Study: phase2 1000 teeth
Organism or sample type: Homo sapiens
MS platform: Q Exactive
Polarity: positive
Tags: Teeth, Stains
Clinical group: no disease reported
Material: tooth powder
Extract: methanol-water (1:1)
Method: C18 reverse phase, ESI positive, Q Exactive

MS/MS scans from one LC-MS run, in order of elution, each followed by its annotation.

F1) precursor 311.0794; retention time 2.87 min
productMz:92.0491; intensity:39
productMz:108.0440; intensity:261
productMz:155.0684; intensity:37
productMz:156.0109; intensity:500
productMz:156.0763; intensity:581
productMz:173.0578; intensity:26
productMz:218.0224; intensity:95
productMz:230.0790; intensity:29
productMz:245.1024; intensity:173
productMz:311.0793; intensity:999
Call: [M+H]+, C12H14N4O4S, COc1cc(NS(=O)(=O)c2ccc(N)cc2)nc(OC)n1, Sulfadimethoxine [level 2]

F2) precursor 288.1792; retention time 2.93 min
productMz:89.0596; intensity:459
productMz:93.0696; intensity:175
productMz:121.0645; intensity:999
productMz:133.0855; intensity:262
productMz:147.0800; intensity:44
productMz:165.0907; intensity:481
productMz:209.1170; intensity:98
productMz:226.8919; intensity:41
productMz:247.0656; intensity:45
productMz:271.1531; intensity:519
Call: Ion formula C14H26NO5+; adduct and structure open. Estimated probability 1.00.

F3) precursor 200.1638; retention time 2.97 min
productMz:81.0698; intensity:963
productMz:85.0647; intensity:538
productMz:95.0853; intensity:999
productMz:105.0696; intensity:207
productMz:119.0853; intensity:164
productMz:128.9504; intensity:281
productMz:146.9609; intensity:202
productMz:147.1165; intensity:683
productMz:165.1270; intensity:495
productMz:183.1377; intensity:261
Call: Ion formula C11H22NO2+; adduct and structure open. Estimated probability 0.96.

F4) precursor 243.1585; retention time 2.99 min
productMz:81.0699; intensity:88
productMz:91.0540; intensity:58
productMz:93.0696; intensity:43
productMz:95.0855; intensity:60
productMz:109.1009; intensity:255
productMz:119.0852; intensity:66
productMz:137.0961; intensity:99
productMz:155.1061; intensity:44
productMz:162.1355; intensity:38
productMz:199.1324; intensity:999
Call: Ion formula C13H23O4+; adduct and structure open. Estimated probability 0.98.
Structure candidates for C13H22O4 [M+H]+, most likely first: ethenyl 8-(1,3-dioxolan-2-yl)octanoate, C=COC(=O)CCCCCCCC1OCCO1: 0.26; C=COCCOC(=O)CCCCCCCC=O (in silico): 0.07; O=C1CCCCCCC=COCCOCCO1 (in silico): 0.04; other: 0.63

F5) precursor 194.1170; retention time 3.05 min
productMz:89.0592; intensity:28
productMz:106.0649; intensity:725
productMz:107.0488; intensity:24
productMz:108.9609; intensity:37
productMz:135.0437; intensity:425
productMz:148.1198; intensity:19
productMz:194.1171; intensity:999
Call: Ion C11H16NO2+, likely [M+H]+ of C11H15NO2; structure open. Estimated probability 0.99.
Structure candidates for C11H15NO2 [M+H]+, most likely first: ethyl 3-(4-aminophenyl)propanoate, CCOC(=O)CCc1ccc(N)cc1: 0.12; other: 0.88

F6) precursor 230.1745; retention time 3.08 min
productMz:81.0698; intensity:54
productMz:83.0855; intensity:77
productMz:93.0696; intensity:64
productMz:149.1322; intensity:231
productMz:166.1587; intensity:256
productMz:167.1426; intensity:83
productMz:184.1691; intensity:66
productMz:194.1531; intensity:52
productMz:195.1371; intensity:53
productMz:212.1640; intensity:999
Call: Ion C12H24NO3+, likely [M+H]+ of C12H23NO3; structure open. Estimated probability 0.98.
Structure candidates for C12H23NO3 [M+H]+, most likely first: 12-amino-12-oxododecanoic acid, NC(=O)CCCCCCCCCCC(=O)O (in silico): 0.21; other: 0.79

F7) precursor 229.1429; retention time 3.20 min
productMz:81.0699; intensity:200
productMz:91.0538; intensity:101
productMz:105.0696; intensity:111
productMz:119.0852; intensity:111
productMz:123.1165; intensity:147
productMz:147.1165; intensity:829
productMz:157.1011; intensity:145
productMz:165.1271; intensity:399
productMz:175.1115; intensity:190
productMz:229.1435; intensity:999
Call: C12H20O4, [M+H]+: FA 12:2;O2 or an isomer (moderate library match). The places of the oxygens and of any double bond are not determined.

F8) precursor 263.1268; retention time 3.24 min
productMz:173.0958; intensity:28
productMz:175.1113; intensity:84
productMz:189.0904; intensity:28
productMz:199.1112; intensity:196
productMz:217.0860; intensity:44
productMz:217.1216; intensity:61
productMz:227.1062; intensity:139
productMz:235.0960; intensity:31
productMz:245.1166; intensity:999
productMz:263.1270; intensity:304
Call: Ion C15H19O4+, likely [M+H]+ of C15H18O4; structure open. Estimated probability 0.94.

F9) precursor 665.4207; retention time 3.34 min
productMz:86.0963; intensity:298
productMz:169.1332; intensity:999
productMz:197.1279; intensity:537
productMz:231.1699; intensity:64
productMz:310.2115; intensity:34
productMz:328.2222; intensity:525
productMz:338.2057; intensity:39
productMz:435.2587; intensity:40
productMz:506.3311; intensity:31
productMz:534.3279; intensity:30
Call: Ion C33H57N6O8+, likely [M+H]+ of C33H56N6O8; structure open. Estimated probability 0.98.

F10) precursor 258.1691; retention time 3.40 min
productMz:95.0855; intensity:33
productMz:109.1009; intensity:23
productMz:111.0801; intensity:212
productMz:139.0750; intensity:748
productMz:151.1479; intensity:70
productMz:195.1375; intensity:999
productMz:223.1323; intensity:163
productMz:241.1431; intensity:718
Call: Ion formula C13H24NO4+; adduct and structure open. Estimated probability 1.00.

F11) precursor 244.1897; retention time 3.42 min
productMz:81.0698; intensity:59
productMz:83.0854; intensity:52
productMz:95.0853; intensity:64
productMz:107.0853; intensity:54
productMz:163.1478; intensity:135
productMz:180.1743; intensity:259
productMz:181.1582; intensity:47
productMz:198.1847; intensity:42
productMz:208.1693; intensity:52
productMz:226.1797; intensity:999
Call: Ion C13H26NO3+, likely [M+H]+ of C13H25NO3; structure open. Estimated probability 0.99.
Structure candidates for C13H25NO3 [M+H]+, most likely first: 13-amino-13-oxotridecanoic acid, NC(=O)CCCCCCCCCCCC(=O)O (in silico): 0.21; other: 0.79

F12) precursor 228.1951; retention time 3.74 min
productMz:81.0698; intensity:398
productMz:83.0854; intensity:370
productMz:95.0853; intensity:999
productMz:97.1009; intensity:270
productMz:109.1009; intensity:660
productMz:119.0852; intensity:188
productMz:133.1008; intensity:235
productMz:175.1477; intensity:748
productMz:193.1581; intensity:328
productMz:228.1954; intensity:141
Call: Ion formula C13H26NO2+; adduct and structure open. Class: Fatty Acyls. Estimated probability 1.00.

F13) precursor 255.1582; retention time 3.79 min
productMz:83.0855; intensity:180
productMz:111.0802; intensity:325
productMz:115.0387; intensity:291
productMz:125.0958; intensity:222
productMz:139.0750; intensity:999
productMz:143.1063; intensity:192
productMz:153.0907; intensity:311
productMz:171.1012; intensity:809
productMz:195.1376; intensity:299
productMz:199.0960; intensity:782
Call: Ion formula C14H23O4+; adduct and structure open. Estimated probability 0.93.

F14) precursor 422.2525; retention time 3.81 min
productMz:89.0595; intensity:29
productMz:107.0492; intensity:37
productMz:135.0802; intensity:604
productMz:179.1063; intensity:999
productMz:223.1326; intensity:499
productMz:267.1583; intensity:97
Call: Ion formula C23H36NO6+; adduct and structure open. Estimated probability 1.00.

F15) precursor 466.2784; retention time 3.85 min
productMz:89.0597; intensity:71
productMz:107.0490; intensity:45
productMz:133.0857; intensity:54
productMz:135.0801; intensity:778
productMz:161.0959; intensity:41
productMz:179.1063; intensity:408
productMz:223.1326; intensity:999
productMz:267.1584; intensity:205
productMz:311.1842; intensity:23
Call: Ion C25H40NO7+, likely [M+NH4]+ of C25H36O7; structure open. Estimated probability 0.99.
Structure candidates for C25H36O7 [M+NH4]+, most likely first: CC(C)(c1ccc(OCCOCCO)cc1)c1ccc(OCCOCCOCCO)cc1 (in silico): 0.21; other: 0.79

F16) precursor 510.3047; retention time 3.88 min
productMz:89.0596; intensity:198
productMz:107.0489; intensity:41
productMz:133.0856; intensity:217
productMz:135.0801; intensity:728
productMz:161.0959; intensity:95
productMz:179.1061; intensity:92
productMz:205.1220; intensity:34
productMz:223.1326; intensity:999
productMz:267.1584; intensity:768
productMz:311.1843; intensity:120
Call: Ion C27H44NO8+, likely [M+NH4]+ of C27H40O8; structure open. Estimated probability 0.98.
Structure candidates for C27H40O8 [M+NH4]+, most likely first: CC(C)(c1ccc(OCCOCCOCCO)cc1)c1ccc(OCCOCCOCCO)cc1: 0.25; CC(C)(c1ccc(OCCOCCO)cc1)c1ccc(OCCOCCOCCOCCO)cc1 (in silico): 0.08; CCC(c1ccc(OCCOCCOCCO)cc1)c1ccc(OCCOCCOCCO)cc1: 0.04; other: 0.63

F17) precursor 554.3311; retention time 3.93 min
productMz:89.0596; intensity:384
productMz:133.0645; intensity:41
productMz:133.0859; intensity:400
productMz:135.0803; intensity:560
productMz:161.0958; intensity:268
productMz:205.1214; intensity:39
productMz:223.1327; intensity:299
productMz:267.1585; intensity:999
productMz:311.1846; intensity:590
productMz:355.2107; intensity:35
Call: Ion C29H48NO9+, likely [M+NH4]+ of C29H44O9; structure open. Estimated probability 0.98.
Structure candidates for C29H44O9 [M+NH4]+, most likely first: CC(C)(c1ccc(OCCOCCOCCO)cc1)c1ccc(OCCOCCOCCOCCO)cc1 (in silico): 0.16; CC(C)(c1ccc(OCCOCCOCCO)cc1)c1ccc(OCCOCCOCCO)c(CCO)c1: 0.06; other: 0.78

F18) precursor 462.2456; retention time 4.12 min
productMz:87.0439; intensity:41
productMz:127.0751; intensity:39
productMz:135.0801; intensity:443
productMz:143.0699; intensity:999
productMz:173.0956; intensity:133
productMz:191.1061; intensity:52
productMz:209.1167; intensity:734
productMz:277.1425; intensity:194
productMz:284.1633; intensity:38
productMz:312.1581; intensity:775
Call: Ion formula C25H36NO7+; adduct and structure open. Class: Benzene and substituted derivatives. Estimated probability 1.00.

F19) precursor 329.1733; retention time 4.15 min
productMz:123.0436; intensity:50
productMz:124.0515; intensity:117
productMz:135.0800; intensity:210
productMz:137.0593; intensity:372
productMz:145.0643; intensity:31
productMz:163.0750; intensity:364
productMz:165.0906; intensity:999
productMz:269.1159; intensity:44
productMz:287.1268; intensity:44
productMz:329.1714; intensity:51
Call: Ion formula C20H25O4+; adduct and structure open. Estimated probability 1.00.

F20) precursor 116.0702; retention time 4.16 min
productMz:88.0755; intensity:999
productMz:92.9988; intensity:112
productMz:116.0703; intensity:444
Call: Ion formula C5H10NO2+; adduct and structure open. May be an in-source fragment. Estimated probability 1.00.

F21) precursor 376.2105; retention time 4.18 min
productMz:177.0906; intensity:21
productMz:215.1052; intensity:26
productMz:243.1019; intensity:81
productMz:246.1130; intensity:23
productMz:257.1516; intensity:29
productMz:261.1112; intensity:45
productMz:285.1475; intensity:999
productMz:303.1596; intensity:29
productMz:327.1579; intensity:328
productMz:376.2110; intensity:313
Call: Ion formula C21H30NO5+; adduct and structure open. Estimated probability 0.96.

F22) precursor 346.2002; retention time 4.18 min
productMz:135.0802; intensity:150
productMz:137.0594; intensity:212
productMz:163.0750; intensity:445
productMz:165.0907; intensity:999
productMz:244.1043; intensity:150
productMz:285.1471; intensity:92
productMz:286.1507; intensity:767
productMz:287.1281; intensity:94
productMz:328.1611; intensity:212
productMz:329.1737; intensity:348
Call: Ion formula C20H28NO4+; adduct and structure open. Estimated probability 1.00.

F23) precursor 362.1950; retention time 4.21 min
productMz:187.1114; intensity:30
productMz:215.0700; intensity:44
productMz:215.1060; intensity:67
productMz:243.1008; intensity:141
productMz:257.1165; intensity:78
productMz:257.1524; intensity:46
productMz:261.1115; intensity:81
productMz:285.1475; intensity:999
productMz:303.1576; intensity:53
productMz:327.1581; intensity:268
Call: Ion formula C20H28NO5+; adduct and structure open. Estimated probability 1.00.

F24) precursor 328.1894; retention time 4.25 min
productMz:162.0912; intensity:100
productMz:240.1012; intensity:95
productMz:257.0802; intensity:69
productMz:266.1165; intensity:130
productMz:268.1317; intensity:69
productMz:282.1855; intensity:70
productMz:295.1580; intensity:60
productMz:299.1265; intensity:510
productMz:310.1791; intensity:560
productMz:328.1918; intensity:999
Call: Ion formula C20H26NO3+; adduct and structure open. Estimated probability 0.99.

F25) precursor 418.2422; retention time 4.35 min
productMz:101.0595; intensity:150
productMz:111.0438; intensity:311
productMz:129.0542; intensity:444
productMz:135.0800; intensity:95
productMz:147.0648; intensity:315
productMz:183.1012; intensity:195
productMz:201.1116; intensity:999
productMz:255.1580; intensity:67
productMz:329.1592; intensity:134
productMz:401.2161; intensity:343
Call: [M+NH4]+ of C20H32O8. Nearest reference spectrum (AA-BD)2 cylic, O=C1CCCCC(=O)OCCCCOC(=O)CCCCC(=O)OCCCCO1; the fit is partial, so an isomer is as likely.

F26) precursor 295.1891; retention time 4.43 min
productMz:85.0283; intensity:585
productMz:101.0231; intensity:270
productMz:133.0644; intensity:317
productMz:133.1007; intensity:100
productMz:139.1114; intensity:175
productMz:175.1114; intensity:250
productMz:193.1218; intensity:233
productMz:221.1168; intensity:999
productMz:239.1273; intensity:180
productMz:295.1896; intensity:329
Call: Ion formula C17H27O4+; adduct and structure open. Estimated probability 0.99.

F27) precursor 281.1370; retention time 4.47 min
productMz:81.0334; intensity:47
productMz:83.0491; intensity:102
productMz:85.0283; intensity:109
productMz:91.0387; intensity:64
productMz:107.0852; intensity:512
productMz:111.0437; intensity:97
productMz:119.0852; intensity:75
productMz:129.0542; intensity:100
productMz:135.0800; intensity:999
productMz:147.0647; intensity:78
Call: Ion formula C15H21O5+; adduct and structure open. Estimated probability 0.99.
Structure candidates for C15H22O6 [M+H-H2O]+, most likely first: Cc1ccc(C2OC(CO)C(O)C(C(O)CO)O2)cc1C: 0.09; Cc1ccc(C2OCC(O)C(C(O)C(O)CO)O2)c(C)c1: 0.05; other: 0.86

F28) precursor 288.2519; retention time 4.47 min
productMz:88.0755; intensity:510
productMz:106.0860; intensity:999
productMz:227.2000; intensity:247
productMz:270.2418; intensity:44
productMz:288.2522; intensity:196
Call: Lauryl diethanolamide, CCCCCCCCCCCC(=O)N(CCO)CCO or a close isomer (C16H33NO3, [M+H]+). Estimated probability 0.99.
Structure candidates for C16H33NO3 [M+H]+, most likely first: Lauryl diethanolamide, CCCCCCCCCCCC(=O)N(CCO)CCO: 0.16; other: 0.84

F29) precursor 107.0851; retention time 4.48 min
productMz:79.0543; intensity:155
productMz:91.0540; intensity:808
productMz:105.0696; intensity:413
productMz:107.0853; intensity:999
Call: Ion formula C8H11+; adduct and structure open. Estimated probability 1.00.
Structure candidates for C8H12O [M+H-H2O]+, most likely first: 2,5-dimethylcyclohexa-2,4-dien-1-ol, CC1=CC=C(C)C(O)C1: 0.07; 1,5-dimethylcyclohexa-2,4-dien-1-ol, CC1=CC=CC(C)(O)C1: 0.06; 1,4-dimethylcyclohexa-2,4-dien-1-ol, CC1=CCC(C)(O)C=C1: 0.05; other: 0.82

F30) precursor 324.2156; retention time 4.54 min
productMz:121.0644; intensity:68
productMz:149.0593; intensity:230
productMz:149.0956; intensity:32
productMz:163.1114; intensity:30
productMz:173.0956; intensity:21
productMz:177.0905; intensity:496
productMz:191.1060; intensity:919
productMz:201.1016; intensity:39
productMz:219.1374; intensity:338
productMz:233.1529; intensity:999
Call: Ion C18H30NO4+, likely [M+NH4]+ of C18H26O4; structure open. Estimated probability 0.89.
